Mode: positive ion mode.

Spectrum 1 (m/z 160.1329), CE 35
(114.1273, 100) C7H16N+ loss of CH2O2
(106.1376, 5)
(101.0593, 47) C5H9O2+ loss of C3H9N
(100.0753, 52) C5H10NO+ loss of C3H8O
(97.1006, 7) C7H13+ loss of CH5NO2
(92.0522, 8)
(87.0995, 5)
(60.0553, 13)
(59.0489, 10) C3H7O+
(55.0540, 60) C4H7+
(54.0645, 4)
Annotation: Composition C8H18NO2+; not identified further. RT 406 s.

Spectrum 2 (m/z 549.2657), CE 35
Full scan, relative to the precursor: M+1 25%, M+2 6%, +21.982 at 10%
(532.2387, 8) C25H34N5O8+ loss of NH3
(475.2176, 7) C23H31N4O7+ loss of C2H6N2O
(457.2073, 11) C23H29N4O6+ loss of C2H8N2O2
(447.2231, 11) C22H31N4O6+
(429.2130, 13)
(312.1550, 6) C14H22N3O5+
(251.1017, 6) C12H15N2O4+
(238.1181, 7) C11H16N3O3+
(225.1226, 6) C11H17N2O3+
(223.1071, 23) C11H15N2O3+
(197.1278, 6) C10H17N2O2+
(136.0752, 100) C8H10NO+
(133.0854, 8) C6H13O3+
(89.0593, 12) C4H9O2+
Annotation: Likely formula C25H36N6O8 ([M+H]+, ion C25H37N6O8+). Class: Polypeptides. RT 408 s.

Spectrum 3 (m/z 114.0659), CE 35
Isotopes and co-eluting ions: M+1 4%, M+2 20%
(114.0657, 82) C4H8N3O+ (precursor)
(94.8796, 5)
(80.9166, 6)
(75.8993, 5)
(72.0440, 11) C3H6NO+ loss of CH2N2
(60.0553, 100)
(55.0176, 28) C3H3O+ loss of CH5N3
Annotation: Likely formula C4H7N3O ([M+H]+, ion C4H8N3O+). RT 408 s.
Candidates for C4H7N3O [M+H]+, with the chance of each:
  N-(diaminomethylidene)prop-2-enamide, C=CC(=O)N=C(N)N 25%
  not listed 75%

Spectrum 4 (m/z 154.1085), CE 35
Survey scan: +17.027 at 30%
(154.1083, 100) C6H12N5+ (precursor)
(122.0199, 6)
(112.0868, 7) C5H10N3+ loss of CH2N2
(105.9246, 5)
(86.9965, 5)
(85.0506, 62)
(70.0649, 89) C4H8N+ loss of C2H4N4
(68.0241, 9)
Annotation: Likely formula C6H11N5 ([M+H]+, ion C6H12N5+). RT 412 s.
Candidates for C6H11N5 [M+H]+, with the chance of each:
  6-propyl-1,3,5-triazine-2,4-diamine, CCCc1nc(N)nc(N)n1 6%
  6-propan-2-yl-1,3,5-triazine-2,4-diamine, CC(C)c1nc(N)nc(N)n1 5%
  not listed 89%

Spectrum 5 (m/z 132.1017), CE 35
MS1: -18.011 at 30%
(132.1015, 56) C6H14NO2+ (precursor)
(120.1329, 11)
(114.0908, 35) C6H12NO+ loss of H2O
(104.0076, 11)
(87.0437, 100) C4H7O2+ loss of C2H7N
(86.0961, 56) C5H12N+ loss of CH2O2
(71.0489, 12) C4H7O+ loss of C2H7NO
(66.0114, 11)
Annotation: Likely formula C6H13NO2 ([M+H]+, ion C6H14NO2+). RT 417 s.

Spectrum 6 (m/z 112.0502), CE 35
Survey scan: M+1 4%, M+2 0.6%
(112.0501, 100) C4H6N3O+ (precursor)
(95.0236, 49) C4H3N2O+ loss of NH3
(94.0396, 8) C4H4N3+ loss of H2O
(69.0444, 12) C3H5N2+ loss of HNCO
(68.0128, 5) C3H2NO+ loss of CH4N2
(67.0288, 7) C3H3N2+ loss of CH3NO
(52.0180, 3) C3H2N+ loss of CH4N2O
Annotation: Level 2: Cytosine | C4H5N3O | [M+H]+ | Nc1ccnc(=O)[nH]1 Isomers are not excluded. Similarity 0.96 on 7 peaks. RT 420 s.

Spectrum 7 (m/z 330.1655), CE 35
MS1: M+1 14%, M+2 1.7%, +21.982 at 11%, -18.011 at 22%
(312.1546, 13) C14H22N3O5+ loss of H2O
(225.1225, 13) C11H17N2O3+
(219.1328, 4)
(201.1229, 4) C9H17N2O3+
(197.1277, 70) C10H17N2O2+
(141.0653, 5) C6H9N2O2+
(129.0654, 3)
(106.0493, 100) C3H8NO3+
(98.9837, 5)
(88.0389, 11) C3H6NO2+
(86.0960, 96) C5H12N+
(84.0439, 48) C4H6NO+
(60.0440, 51) C2H6NO+
Annotation: Composition C14H24N3O6+; not identified further. RT 425 s.
Candidates, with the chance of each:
  Glu-Leu-Ser, CC(C)CC(NC(=O)C(N)CCC(=O)O)C(=O)NC(CO)C(=O)O as [M+H-H2O]+ 12%
  CC(C)CC(NC(=O)C1CCC(=O)N1)C(=O)NC(CO)C(=O)O as [M+H]+ (in silico) 7%
  Glu-Ile-Ser, CCC(C)C(NC(=O)C(N)CCC(=O)O)C(=O)NC(CO)C(=O)O as [M+H-H2O]+ 4%
  not listed 77%

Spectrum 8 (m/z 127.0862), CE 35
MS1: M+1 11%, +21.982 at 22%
(127.0860, 21) C6H11N2O+ (precursor)
(116.8968, 8)
(85.0757, 40) C4H9N2+ loss of C2H2O
(72.9953, 7)
(71.0125, 9)
(70.0648, 100) C4H8N+ loss of C2H3NO
(53.0229, 8)
Annotation: Composition C6H11N2O+; not identified further. RT 427 s.
Candidates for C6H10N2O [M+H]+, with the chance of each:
  4-Morpholineacetonitrile, N#CCN1CCOCC1 20%
  not listed 80%

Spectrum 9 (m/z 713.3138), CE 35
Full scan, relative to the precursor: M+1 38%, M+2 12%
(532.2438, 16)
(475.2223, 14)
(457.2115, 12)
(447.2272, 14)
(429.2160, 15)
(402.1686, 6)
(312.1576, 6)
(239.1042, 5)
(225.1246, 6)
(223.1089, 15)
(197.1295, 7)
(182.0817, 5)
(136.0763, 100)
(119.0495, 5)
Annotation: No annotation. RT 434 s.

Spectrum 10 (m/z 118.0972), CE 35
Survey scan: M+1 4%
(118.0970, 66) C4H12N3O+ (precursor)
(76.0754, 87) C3H10NO+ loss of CH2N2
(73.0839, 5)
(72.0805, 8)
(60.0553, 4)
(59.0727, 19)
(59.0489, 8) C3H7O+ loss of CH5N3
(58.0649, 100) C3H8N+ loss of CH4N2O
(57.0445, 5) C2H5N2+ loss of C2H7NO
(55.0289, 3)
Annotation: Likely formula C4H11N3O ([M+H]+, ion C4H12N3O+). Class: Organonitrogen compounds. RT 439 s.
Candidates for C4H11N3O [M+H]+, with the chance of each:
  2-(3-hydroxypropyl)guanidine, N=C(N)NCCCO 44%
  not listed 56%

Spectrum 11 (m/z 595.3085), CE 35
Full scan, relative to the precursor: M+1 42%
(565.2078, 10)
(550.2512, 10)
(475.2185, 26)
(457.2068, 24)
(447.2235, 26)
(429.2121, 19) C22H29N4O5+
(326.1334, 15) C14H20N3O6+
(312.1543, 9) C14H22N3O5+
(251.1014, 7) C12H15N2O4+
(239.1018, 10) C11H15N2O4+
(225.1228, 7) C11H17N2O3+
(223.1070, 34) C11H15N2O3+
(197.1280, 7) C10H17N2O2+
(136.0752, 100) C8H10NO+
Annotation: Likely formula C27H39N5O9 ([M+NH4]+, ion C27H43N6O9+). RT 440 s.

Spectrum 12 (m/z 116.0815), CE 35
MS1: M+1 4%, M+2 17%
(116.0814, 82) C4H10N3O+ (precursor)
(98.0709, 100) C4H8N3+ loss of H2O
(74.0597, 8) C3H8NO+ loss of CH2N2
(72.0553, 21)
(70.0648, 5)
(69.0444, 7)
(60.0554, 20)
(57.0332, 15) C3H5O+ loss of CH5N3
(56.0492, 10) C3H6N+ loss of CH4N2O
(55.0288, 5)
Annotation: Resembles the [M+H]+ spectrum of 3-Guanidinopropionic acid (N=C(N)NCCC(=O)O, m/z 132.0768); the precursor differs by -O. So [M+H]+ of C4H9N3O. The scaffold is a hypothesis. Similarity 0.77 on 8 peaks. RT 442 s.

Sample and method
Organism: Homo sapiens
Mass spectrometer: Obitrap ID-X Tribrid
Study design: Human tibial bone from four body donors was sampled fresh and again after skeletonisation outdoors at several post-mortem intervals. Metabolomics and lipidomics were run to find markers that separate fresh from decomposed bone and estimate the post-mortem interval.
Sample: time: 872 days post-mortem; material: tibial bone; clinical group: deceased body donor; method: HILIC, positive ESI, metabolomics; decomposition stage: Skeletonised
Data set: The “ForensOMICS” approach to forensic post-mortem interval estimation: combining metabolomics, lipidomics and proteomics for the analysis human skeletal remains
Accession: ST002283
